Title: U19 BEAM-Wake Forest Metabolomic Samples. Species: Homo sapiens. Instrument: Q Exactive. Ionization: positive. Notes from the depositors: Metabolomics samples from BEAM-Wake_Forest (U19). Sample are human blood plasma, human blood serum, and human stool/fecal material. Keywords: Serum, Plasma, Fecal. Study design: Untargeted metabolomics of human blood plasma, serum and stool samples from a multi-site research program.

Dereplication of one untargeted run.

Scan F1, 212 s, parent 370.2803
vs (> 50 %): 89.0598 [C4H9O2+] | s (20–50 %): 145.1226 [C8H17O2+] / 133.0863 [C6H13O3+] / 101.0961 [C6H13O+] / 57.0704 [C4H9+] | m (5–20 %): 353.2533 [C17H37O7+ loss of NH3] / 177.1123 [C8H17O4+ loss of C9H23NO3] / 131.1070 [C7H15O2+] / 87.0805 [C5H11O+] / 55.0547 [C4H7+]
-> Ion C17H40NO7+, likely [M+NH4]+ of C17H36O7; structure open. Likely class: Organooxygen compounds. (p = 0.98).
Possible structures for C17H36O7 [M+NH4]+ (probability): CCCCOCCOCCOCCCOCCOCCOCCO (in silico), p=0.12 | CCCCOCCOCCOCCOCCCOCCOCCO (in silico), p=0.05 | CCCCCOCCOCCOCCOCCOCCOCCO, p=0.03 | none of these, p=0.80

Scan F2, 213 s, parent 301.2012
vs (> 50 %): 215.1279 [C11H19O4+ loss of C5H10O] / 133.1016 [C10H13+ loss of C6H16O5] | s (20–50 %): 283.1906 [C16H27O4+ loss of H2O] / 191.1072 / 151.1119 [C10H15O+ loss of C6H14O4] | m (5–20 %): 285.1854 / 216.1310 / 179.1069 / 164.9208 / 123.0808 [C8H11O+ loss of C8H18O4]
-> Tentative composition C16H29O5+. (p = 0.80).
Possible structures for C16H28O5 [M+H]+ (probability): COC1OC2(C)OOC13C(CCO)CCCC3CC2(C)C, p=0.18 | cyclopentyl 5,5,7-trihydroxy-2-methyldec-3-enoate, CCCC(O)CC(O)(O)C=CC(C)C(=O)OC1CCCC1, p=0.10 | none of these, p=0.72

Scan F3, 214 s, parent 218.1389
vs (> 50 %): 115.0392 [C5H7O3+ loss of C5H13NO] | s (20–50 %): 201.1127 [C10H17O4+ loss of NH3] / 87.0442 [C4H7O2+ loss of C6H13NO2] | m (5–20 %): 151.0755 [C9H11O2+ loss of CH9NO2] / 133.0499 [C5H9O4+ loss of C5H11N] / 116.0426 / 82.9450 / 69.0702 [C5H9+ loss of C5H11NO4] | w (≤ 5 %): 183.1019 [C10H15O3+ loss of H2O + NH3] / 90.9766
-> Composition C10H20NO4+; not identified further. (p = 1.00)

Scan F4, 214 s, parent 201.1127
vs (> 50 %): 115.0392 [C5H7O3+ loss of C5H10O] / 87.0442 [C4H7O2+ loss of C6H10O2] | s (20–50 %): 131.9748 / 69.0703 [C5H9+ loss of C5H8O4] | m (5–20 %): 159.9693 / 133.0500 [C5H9O4+ loss of C5H8] / 128.1437 / 123.0806 [C8H11O+ loss of C2H6O3] / 91.8891 / 81.0702 [C6H9+ loss of C4H8O4]
-> Composition C10H17O4+; not identified further. (p = 0.99).
Possible structures for C10H16O4 [M+H]+ (probability): 1,7-dioxacyclododecane-2,6-dione, O=C1CCCC(=O)OCCCCCO1, p=0.18 | 2,2-diethyl-1,3-dioxocane-4,8-dione, CCC1(CC)OC(=O)CCCC(=O)O1, p=0.04 | none of these, p=0.78

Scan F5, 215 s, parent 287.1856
vs (> 50 %): 287.1854 [C15H27O5+ (precursor)] / 229.1436 [C12H21O4+ loss of C3H6O] / 125.0964 [C8H13O+ loss of C7H14O4] / 97.1013 [C7H13+ loss of C8H14O5] | s (20–50 %): 189.1125 [C9H17O4+ loss of C6H10O] / 171.1016 [C9H15O3+ loss of C6H12O2] / 107.0857 [C8H11+ loss of C7H16O5] / 85.0285 [C4H5O2+] / 83.0857 [C6H11+] / 55.0547 [C4H7+]
-> Tentative composition C15H27O5+. (p = 0.76)

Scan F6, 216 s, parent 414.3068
vs (> 50 %): 133.0862 [C6H13O3+] / 89.0598 [C4H9O2+] | s (20–50 %): 142.9390 / 59.0496 [C3H7O+] / 57.0704 [C4H9+] | m (5–20 %): 159.1383 [C9H19O2+] / 145.1230 [C8H17O2+] / 101.0964 [C6H13O+] / 87.0807 [C5H11O+] / 55.0548 [C4H7+]
-> Ion C19H44NO8+, likely [M+NH4]+ of C19H40O8; structure open. Likely class: Organooxygen compounds. (p = 0.92).
Possible structures for C19H40O8 [M+NH4]+ (probability): CCCCOCCOCCOCCOCCOCCOCCOCCOC, p=0.11 | CCCCOCCOCCOCCCOCCOCCOCCOCCO (in silico), p=0.04 | CCCCCOCCOCCOCCOCCOCCOCCOCCO, p=0.03 | CCCCOCCOCCOCCOCCOCCCOCCOCCO (in silico), p=0.03 | none of these, p=0.79

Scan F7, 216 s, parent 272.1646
vs (> 50 %): 167.0857 [C13H11+ loss of C4H11NO2] | m (5–20 %): 168.0890 / 88.0758 [C4H10NO+ loss of C13H12O] | w (≤ 5 %): 272.1646 [C17H22NO2+ (precursor)] / 183.0808
-> Putatively Diphenhydramine-N-oxide (C17H21NO2, [M+H]+): C[N+](C)([O-])CCOC(c1ccccc1)c1ccccc1

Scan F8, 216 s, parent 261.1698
vs (> 50 %): 243.1592 [C13H23O4+ loss of H2O] / 175.0968 [C8H15O4+ loss of C5H10O] / 83.0857 [C6H11+ loss of C7H14O5] | s (20–50 %): 203.1284 [C10H19O4+ loss of C3H6O] / 157.0860 [C8H13O3+ loss of C5H12O2] / 139.1121 [C9H15O+ loss of C4H10O4] / 121.1014 [C9H13+ loss of C4H12O5] / 111.0806 [C7H11O+ loss of C6H14O4] / 69.0702 [C5H9+ loss of C8H16O5] | m (5–20 %): 244.1624
-> Ion C13H25O5+, likely [M+H]+ of C13H24O5; structure open. (p = 0.98).
Possible structures for C13H24O5 [M+H]+ (probability): 10-(3-hydroxypropoxy)-10-oxodecanoic acid, O=C(O)CCCCCCCCC(=O)OCCCO (in silico), p=0.17 | none of these, p=0.83

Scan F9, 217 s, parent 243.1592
vs (> 50 %): 243.1592 [C13H23O4+ (precursor)] / 139.1121 [C9H15O+ loss of C4H8O3] / 121.1014 [C9H13+ loss of C4H10O4] | s (20–50 %): 203.1283 [C10H19O4+ loss of C3H4] / 93.0699 [C7H9+ loss of C6H14O4] / 81.0700 [C6H9+ loss of C7H14O4] / 69.0702 [C5H9+ loss of C8H14O4] | m (5–20 %): 97.1013 [C7H13+ loss of C6H10O4] / 97.0649 [C6H9O+ loss of C7H14O3] / 95.0855 [C7H11+ loss of C6H12O4]
-> Composition C13H23O4+; not identified further. (p = 1.00)

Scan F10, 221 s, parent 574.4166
vs (> 50 %): 103.0755 [C5H11O2+] / 59.0496 [C3H7O+] | s (20–50 %): 89.0598 [C4H9O2+] | m (5–20 %): 205.1438 [C10H21O4+] / 161.1173 [C8H17O3+] / 147.1017 [C7H15O3+] / 131.0708 [C6H11O3+] / 117.0913 [C6H13O2+] / 101.0598 [C5H9O2+] / 87.0442 [C4H7O2+]
-> Ion C27H60NO11+, likely [M+NH4]+ of C27H56O11; structure open. (p = 0.95)

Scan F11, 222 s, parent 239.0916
vs (> 50 %): 221.0809 [C12H13O4+ loss of H2O] / 197.0814 [C10H13O4+ loss of C2H2O] / 123.0807 [C8H11O+ loss of C4H4O4] | s (20–50 %): 179.0706 [C10H11O3+ loss of C2H4O2] / 177.0914 [C11H13O2+ loss of CH2O3] | m (5–20 %): 239.0915 [C12H15O5+ (precursor)] / 222.0843 / 195.1025 [C11H15O3+ loss of CO2] / 121.1014 [C9H13+ loss of C3H2O5] / 105.0337 [C7H5O+ loss of C5H10O4]
-> Composition C12H15O5+; not identified further. (p = 1.00)

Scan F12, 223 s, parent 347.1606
vs (> 50 %): 283.1078 [C16H15N2O3+ loss of C2H8O2] / 255.1129 [C15H15N2O2+ loss of C3H8O3] | s (20–50 %): 315.1342 [C17H19N2O4+ loss of CH4O] / 241.0974 [C14H13N2O2+ loss of C4H10O3] | m (5–20 %): 284.1116 / 256.1165 / 190.0864 [C11H12NO2+ loss of C7H11NO3] / 174.0916 [C11H12NO+ loss of C7H11NO4] / 115.0392 [C5H7O3+] / 85.0285 [C4H5O2+]
-> Ion C18H23N2O5+, likely [M+H]+ of C18H22N2O5; structure open. (p = 0.88)

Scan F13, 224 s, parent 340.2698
vs (> 50 %): 89.0598 [C4H9O2+] / 59.0497 [C3H7O+] | s (20–50 %): 145.1228 [C8H17O2+ loss of C8H21NO4] / 101.0963 [C6H13O+] / 57.0704 [C4H9+] | m (5–20 %): 323.2435 [C16H35O6+ loss of NH3] / 159.1383 [C9H19O2+ loss of C7H19NO4] / 133.0864 [C6H13O3+] / 103.0756 [C5H11O2+] / 55.0548 [C4H7+]
-> Ion C16H38NO6+, likely [M+NH4]+ of C16H34O6; structure open. (p = 0.99)

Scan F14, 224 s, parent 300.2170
vs (> 50 %): 128.0709 [C6H10NO2+ loss of C10H20O2] | s (20–50 %): 300.2171 [C16H30NO4+ (precursor)] / 188.0922 [C8H14NO4+ loss of C8H16] / 142.0866 [C7H12NO2+ loss of C9H18O2] | m (5–20 %): 254.2116 [C15H28NO2+ loss of CH2O2] / 129.0743 / 100.0758 [C5H10NO+] | w (≤ 5 %): 189.0957 / 71.0859
-> Ion C16H30NO4+, likely [M+H]+ of C16H29NO4; structure open. (p = 0.99).
Possible structures for C16H29NO4 [M+H]+ (probability): 4-(2-ethylhexoxy)-4-oxo-2-pyrrolidin-1-ylbutanoic acid, CCCCC(CC)COC(=O)CC(C(=O)O)N1CCCC1, p=0.22 | CCCCC(CC)COC(=O)CCN1CCCC1C(=O)O (in silico), p=0.08 | none of these, p=0.70

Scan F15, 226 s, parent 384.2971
vs (> 50 %): 89.0598 [C4H9O2+] / 59.0496 [C3H7O+] | s (20–50 %): 145.1227 [C8H17O2+] / 133.0863 [C6H13O3+] / 103.0754 [C5H11O2+] / 101.0962 [C6H13O+] / 57.0704 [C4H9+] | m (5–20 %): 159.1380 [C9H19O2+] / 87.0805 [C5H11O+] / 55.0548 [C4H7+]
-> Ion C18H42NO7+, likely [M+NH4]+ of C18H38O7; structure open. (p = 0.91).
Possible structures for C18H38O7 [M+NH4]+ (probability): CCCCOCCCOCCOCCOCCOCCOCCOC (in silico), p=0.07 | CCCCCOCCOCCOCCOCCOCCOCCOC, p=0.06 | none of these, p=0.87

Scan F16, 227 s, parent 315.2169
vs (> 50 %): 229.1437 [C12H21O4+ loss of C5H10O] / 147.1172 [C11H15+ loss of C6H16O5] / 85.0286 [C4H5O2+] | s (20–50 %): 297.2061 [C17H29O4+ loss of H2O] / 165.1276 [C11H17O+ loss of C6H14O4] | m (5–20 %): 255.1131 / 230.1471 / 227.1182 / 94.0322 / 77.0058
-> Best formula C17H30O5 as [M+H]+; not identified further.

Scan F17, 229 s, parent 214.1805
vs (> 50 %): 111.0442 [C6H7O2+ loss of C6H17N] / 101.0598 [C5H9O2+ loss of C7H15N] / 95.0856 [C7H11+ loss of C5H13NO2] / 69.0702 [C5H9+ loss of C7H15NO2] | s (20–50 %): 198.0503 / 179.1434 [C12H19O+ loss of H2O + NH3] / 161.1326 [C12H17+ loss of 2 H2O + NH3] / 129.0548 / 109.1014 [C8H13+ loss of C4H11NO2] / 81.0701 [C6H9+ loss of C6H15NO2]
-> Composition C12H24NO2+; not identified further. (p = 0.99)

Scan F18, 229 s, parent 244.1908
vs (> 50 %): 226.1802 [C13H24NO2+ loss of H2O] | s (20–50 %): 229.1258 / 180.1749 [C12H22N+ loss of CH2O2 + H2O] / 142.1593 [C9H20N+ loss of C4H6O3] / 81.0700 [C6H9+ loss of C7H17NO3] | m (5–20 %): 227.1837 / 208.1698 [C13H22NO+ loss of 2 H2O] / 200.1473 / 163.1481 [C12H19+ loss of CH7NO3] / 83.0857 [C6H11+ loss of C7H15NO3]
-> Ion C13H26NO3+, likely [M+H]+ of C13H25NO3; structure open. (p = 0.94).
Possible structures for C13H25NO3 [M+H]+ (probability): 13-amino-13-oxotridecanoic acid, NC(=O)CCCCCCCCCCCC(=O)O (in silico), p=0.21 | none of these, p=0.79

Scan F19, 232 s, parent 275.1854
vs (> 50 %): 257.1748 [C14H25O4+ loss of H2O] / 189.1125 [C9H17O4+ loss of C5H10O] / 171.1017 [C9H15O3+ loss of C5H12O2] / 125.0964 [C8H13O+ loss of C6H14O4] / 97.1013 [C7H13+ loss of C7H14O5] | s (20–50 %): 69.0702 [C5H9+] | m (5–20 %): 258.1782 / 107.0856 [C8H11+ loss of C6H16O5] / 83.0857 [C6H11+ loss of C8H16O5] / 55.0547 [C4H7+]
-> Ion C14H27O5+, likely [M+H]+ of C14H26O5; structure open. (p = 0.99).
Possible structures for C14H26O5 [M+H]+ (probability): neopentyl glycol azelate, CC(C)(CO)COC(=O)CCCCCCCC(=O)O, p=0.30 | 9-(5-hydroxypentoxy)-9-oxononanoic acid, O=C(O)CCCCCCCC(=O)OCCCCCO, p=0.09 | none of these, p=0.61

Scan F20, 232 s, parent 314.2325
vs (> 50 %): 85.0285 [C4H5O2+] | s (20–50 %): 314.2327 [C17H32NO4+ (precursor)] | m (5–20 %): 255.1592 [C14H23O4+ loss of C3H9N] / 60.0812 [C3H10N+] | w (≤ 5 %): 153.1276 [C10H17O+ loss of C7H15NO3] / 135.1172 [C10H15+ loss of C7H17NO4] / 86.0319
-> [M]+ of CAR 10:1, C17H32NO4; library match, given at the level the spectrum supports. Double-bond position and branching are not determined.

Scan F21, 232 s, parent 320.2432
vs (> 50 %): 257.1748 [C14H25O4+ loss of C2H9NO] | s (20–50 %): 258.1784 / 189.1121 [C9H17O4+ loss of C7H17NO] / 171.1017 [C9H15O3+ loss of C7H19NO2] | m (5–20 %): 275.1853 [C14H27O5+ loss of C2H7N] / 135.1172 [C10H15+ loss of C6H19NO5] / 125.0964 [C8H13O+ loss of C8H21NO4] / 97.1014 [C7H13+] / 93.0701 [C7H9+] / 69.0702 [C5H9+]
-> Ion C16H34NO5+, likely [M+NH4]+ of C16H30O5; structure open. (p = 0.90)

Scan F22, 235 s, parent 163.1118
vs (> 50 %): 135.0808 [C9H11O+ loss of C2H4] / 107.0493 [C7H7O+ loss of C4H8] | s (20–50 %): 163.1118 [C11H15O+ (precursor)] | m (5–20 %): 136.0843 / 108.0527 | w (≤ 5 %): 139.9826
-> Composition C11H15O+; not identified further. (p = 1.00).
Possible structures for C11H16O2 [M+H-H2O]+ (probability): 1-(4-ethoxyphenyl)propan-1-ol, CCOc1ccc(C(O)CC)cc1, p=0.18 | none of these, p=0.82

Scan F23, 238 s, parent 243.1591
vs (> 50 %): 243.1593 [C13H23O4+ (precursor)] / 125.0964 [C8H13O+ loss of C5H10O3] / 97.1013 [C7H13+ loss of C6H10O4] | s (20–50 %): 203.1284 [C10H19O4+ loss of C3H4] / 135.0808 / 107.0857 [C8H11+ loss of C5H12O4] / 55.0548 [C4H7+ loss of C9H16O4] | m (5–20 %): 153.0912 [C9H13O2+ loss of C4H10O2] / 83.0857 [C6H11+ loss of C7H12O4] / 67.0546 [C5H7+ loss of C8H16O4]
-> Composition C13H23O4+; not identified further. (p = 1.00)

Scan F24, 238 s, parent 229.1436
vs (> 50 %): 229.1435 [C12H21O4+ (precursor)] / 125.0964 [C8H13O+ loss of C4H8O3] / 97.1013 [C7H13+ loss of C5H8O4] / 95.0856 [C7H11+ loss of C5H10O4] / 83.0857 [C6H11+ loss of C6H10O4] | s (20–50 %): 189.1126 [C9H17O4+ loss of C3H4] / 175.1484 / 109.1014 [C8H13+ loss of C4H8O4] / 81.0700 [C6H9+ loss of C6H12O4] / 55.0547 [C4H7+ loss of C8H14O4]
-> Composition C12H21O4+; not identified further. (p = 0.98)

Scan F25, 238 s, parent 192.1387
vs (> 50 %): 192.1387 [C12H18NO+ (precursor)] / 119.0494 [C8H7O+ loss of C4H11N] | s (20–50 %): 128.0196 | m (5–20 %): 135.0445 / 129.0204 / 120.0529 / 110.0089 | w (≤ 5 %): 100.0758 [C5H10NO+ loss of C7H8] / 100.0245 / 58.0656
-> Composition C12H18NO+; not identified further. (p = 1.00)

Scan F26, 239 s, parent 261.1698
vs (> 50 %): 243.1592 [C13H23O4+ loss of H2O] / 203.1284 [C10H19O4+ loss of C3H6O] / 125.0964 [C8H13O+ loss of C5H12O4] / 97.1013 [C7H13+ loss of C6H12O5] | s (20–50 %): 107.0857 [C8H11+ loss of C5H14O5] | m (5–20 %): 229.1436 [C12H21O4+ loss of CH4O] / 153.0912 / 135.0807 [C9H11O+ loss of C4H14O4] / 83.0857 [C6H11+ loss of C7H14O5] / 55.0547 [C4H7+]
-> Ion C13H25O5+, likely [M+H]+ of C13H24O5; structure open. Likely class: Fatty Acyls. (p = 1.00).
Possible structures for C13H24O5 [M+H]+ (probability): 9-O-(3-hydroxypropyl) 1-O-methyl nonanedioate, COC(=O)CCCCCCCC(=O)OCCCO (in silico), p=0.15 | 9-(4-hydroxybutoxy)-9-oxononanoic acid, O=C(O)CCCCCCCC(=O)OCCCCO, p=0.04 | none of these, p=0.81

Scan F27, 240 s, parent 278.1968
vs (> 50 %): 243.1593 [C13H23O4+ loss of H2O + NH3] / 203.1284 [C10H19O4+ loss of C3H9NO] / 125.0965 [C8H13O+ loss of C5H15NO4] | s (20–50 %): 229.1435 [C12H21O4+ loss of CH7NO] / 107.0857 [C8H11+ loss of C5H17NO5] / 97.1013 [C7H13+ loss of C6H15NO5] | m (5–20 %): 244.1628 / 185.1177 [C10H17O3+ loss of C3H11NO2] / 153.0912 / 135.0808 [C9H11O+ loss of C4H17NO4]
-> Ion C13H28NO5+, likely [M+NH4]+ of C13H24O5; structure open. (p = 1.00).
Possible structures for C13H24O5 [M+NH4]+ (probability): 9-O-(3-hydroxypropyl) 1-O-methyl nonanedioate, COC(=O)CCCCCCCC(=O)OCCCO (in silico), p=0.15 | 9-(4-hydroxybutoxy)-9-oxononanoic acid, O=C(O)CCCCCCCC(=O)OCCCCO, p=0.04 | none of these, p=0.81

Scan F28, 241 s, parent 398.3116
vs (> 50 %): 89.0598 [C4H9O2+] / 59.0496 [C3H7O+] | s (20–50 %): 159.1381 [C9H19O2+] / 145.1227 [C8H17O2+] / 103.0755 [C5H11O2+] / 101.0963 [C6H13O+] / 57.0704 [C4H9+] / 55.0548 [C4H7+] | m (5–20 %): 87.0805 [C5H11O+] / 83.0857 [C6H11+]
-> Ion C19H44NO7+, likely [M+NH4]+ of C19H40O7; structure open. (p = 0.98).
Possible structures for C19H40O7 [M+NH4]+ (probability): CCCCOCCOCCOCCOCCOCCOCCOCCC, p=0.11 | none of these, p=0.89

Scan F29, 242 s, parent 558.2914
vs (> 50 %): 347.2218 [C21H31O4+] / 165.0912 [C10H13O2+] | s (20–50 %): 348.2252 / 329.2112 [C21H29O3+] / 203.1072 [C13H15O2+] | m (5–20 %): 311.2006 / 217.1224 [C14H17O2+] / 205.1226 [C13H17O2+] / 177.1277 [C12H17O+] / 177.0913 [C11H13O2+]
-> Ion C27H44NO11+, likely [M+NH4]+ of C27H40O11; structure open. (p = 0.98)

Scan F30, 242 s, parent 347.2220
vs (> 50 %): 203.1073 [C13H15O2+ loss of C8H16O2] / 165.0912 [C10H13O2+ loss of C11H18O2] | m (5–20 %): 347.2218 [C21H31O4+ (precursor)] / 329.2118 [C21H29O3+ loss of H2O] / 311.2007 [C21H27O2+ loss of 2 H2O] / 243.1592 [C13H23O4+ loss of C8H8] / 205.1230 [C13H17O2+ loss of C8H14O2] / 177.0914 [C11H13O2+ loss of C10H18O2] / 95.0857 [C7H11+] / 81.0701 [C6H9+]
-> Composition C21H31O4+; not identified further. (p = 1.00)

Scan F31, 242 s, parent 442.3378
vs (> 50 %): 89.0598 [C4H9O2+] / 59.0496 [C3H7O+] | s (20–50 %): 159.1381 [C9H19O2+] / 145.1227 [C8H17O2+] / 142.9389 / 103.0755 [C5H11O2+] / 101.0963 [C6H13O+] / 57.0704 [C4H9+] | m (5–20 %): 133.0863 [C6H13O3+] / 55.0547 [C4H7+]
-> Ion C21H48NO8+, likely [M+NH4]+ of C21H44O8; structure open. Likely class: Organooxygen compounds. (p = 0.96).
Possible structures for C21H44O8 [M+NH4]+ (probability): CCCCOCCOCCOCCOCCOCCOCCOCCOCCC (in silico), p=0.07 | CCCCOCCOCCOCCOCCOCCOCCOCCOC(C)C, p=0.05 | none of these, p=0.88

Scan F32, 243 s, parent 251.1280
vs (> 50 %): 233.1174 [C14H17O3+ loss of H2O] / 205.1227 [C13H17O2+ loss of CH2O2] / 149.0600 [C9H9O2+ loss of C5H10O2] | m (5–20 %): 234.1208 / 206.1261 / 150.0632 / 121.0287 [C7H5O2+ loss of C7H14O2]
-> Ion C14H19O4+, likely [M+H]+ of C14H18O4; structure open. (p = 0.99).
Possible structures for C14H18O4 [M+H]+ (probability): 5-(4-ethoxyphenyl)-3-methyl-5-oxopentanoic acid, CCOc1ccc(C(=O)CC(C)CC(=O)O)cc1, p=0.22 | 6-(4-ethoxyphenyl)-6-oxohexanoic acid, CCOc1ccc(C(=O)CCCCC(=O)O)cc1, p=0.17 | none of these, p=0.61

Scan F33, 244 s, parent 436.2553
vs (> 50 %): 229.1437 [C12H21O4+] / 173.0813 [C8H13O4+] / 115.0392 [C5H7O3+] | s (20–50 %): 401.2171 [C20H33O8+ loss of H2O + NH3] / 287.1854 [C15H27O5+ loss of C5H11NO4] / 233.1128 / 201.1128 [C10H17O4+] / 125.0964 [C8H13O+] / 97.1013 [C7H13+] / 87.0442 [C4H7O2+]
-> Ion C20H38NO9+, likely [M+NH4]+ of C20H34O9; structure open. (p = 0.95).
Possible structures for C20H34O9 [M+NH4]+ (probability): O=C(O)CCCCCCCC(=O)OCCCOCCCOC(=O)CCCC(=O)O (in silico), p=0.09 | CC(COCC(C)OC(=O)CCCC(=O)O)OC(=O)CCCCCCCC(=O)O (in silico), p=0.03 | none of these, p=0.88

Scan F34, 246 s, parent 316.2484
vs (> 50 %): 85.0285 [C4H5O2+] | s (20–50 %): 316.2483 [C17H34NO4+ (precursor)] | m (5–20 %): 257.1748 [C14H25O4+ loss of C3H9N] / 229.1435 [C12H21O4+ loss of C5H13N] / 189.1126 [C9H17O4+ loss of C8H17N] / 171.1017 [C9H15O3+ loss of C8H19NO] / 125.0964 [C8H13O+ loss of C9H21NO3] / 97.1013 [C7H13+] / 69.0702 [C5H9+] / 60.0812 [C3H10N+]
-> [M+H]+ of CAR 10:0, C17H33NO4 (rule-based lipid annotation). Branching and the place of the chain on the backbone are not determined.

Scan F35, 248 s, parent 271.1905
vs (> 50 %): 271.1905 [C15H27O4+ (precursor)] / 139.1122 [C9H15O+ loss of C6H12O3] / 69.0702 [C5H9+] | s (20–50 %): 203.1284 [C10H19O4+ loss of C5H8] / 121.1015 [C9H13+ loss of C6H14O4] / 81.0701 [C6H9+ loss of C9H18O4] | m (5–20 %): 228.1960 / 185.1177 [C10H17O3+ loss of C5H10O] / 97.1013 [C7H13+ loss of C8H14O4] / 93.0700 [C7H9+ loss of C8H18O4]
-> Composition C15H27O4+; not identified further. (p = 1.00)

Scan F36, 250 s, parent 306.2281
vs (> 50 %): 271.1905 [C15H27O4+ loss of H2O + NH3] | s (20–50 %): 203.1285 [C10H19O4+ loss of C5H13NO] / 149.0962 [C10H13O+ loss of C5H19NO4] / 139.1123 [C9H15O+ loss of C6H17NO4] / 90.9767 / 69.0702 [C5H9+] | m (5–20 %): 121.1014 [C9H13+ loss of C6H19NO5] / 95.0856 [C7H11+] / 91.8886 / 81.0701 [C6H9+]
-> Ion C15H32NO5+, likely [M+NH4]+ of C15H28O5; structure open. (p = 0.95).
Possible structures for C15H28O5 [M+NH4]+ (probability): neopentyl glycol sebacate, CC(C)(CO)COC(=O)CCCCCCCCC(=O)O, p=0.44 | none of these, p=0.56

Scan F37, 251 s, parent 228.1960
vs (> 50 %): 175.1484 [C13H19+ loss of 2 H2O + NH3] / 109.1013 [C8H13+ loss of C5H13NO2] / 95.0856 [C7H11+ loss of C6H15NO2] | s (20–50 %): 193.1592 [C13H21O+ loss of H2O + NH3] / 133.1015 [C10H13+ loss of C3H13NO2] / 97.1012 [C7H13+ loss of C6H13NO2] / 83.0857 [C6H11+ loss of C7H15NO2] / 81.0701 [C6H9+ loss of C7H17NO2] / 69.0702 [C5H9+ loss of C8H17NO2] / 67.0546 [C5H7+ loss of C8H19NO2]
-> Composition C13H26NO2+; not identified further. (p = 1.00)

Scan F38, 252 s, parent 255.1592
vs (> 50 %): 195.1386 [C12H19O2+ loss of C2H4O2] | s (20–50 %): 167.0857 [C13H11+ loss of CH12O4] | m (5–20 %): 255.1591 [C14H23O4+ (precursor)] / 196.1419 / 167.1432 [C11H19O+ loss of C3H4O3] / 151.1484 [C11H19+ loss of C3H4O4] / 149.1327 [C11H17+ loss of C3H6O4] / 139.0758 [C8H11O2+ loss of C6H12O2] / 137.0965 [C9H13O+ loss of C5H10O3] / 109.1014 [C8H13+ loss of C6H10O4]
-> Composition C14H23O4+; not identified further. (p = 0.97)
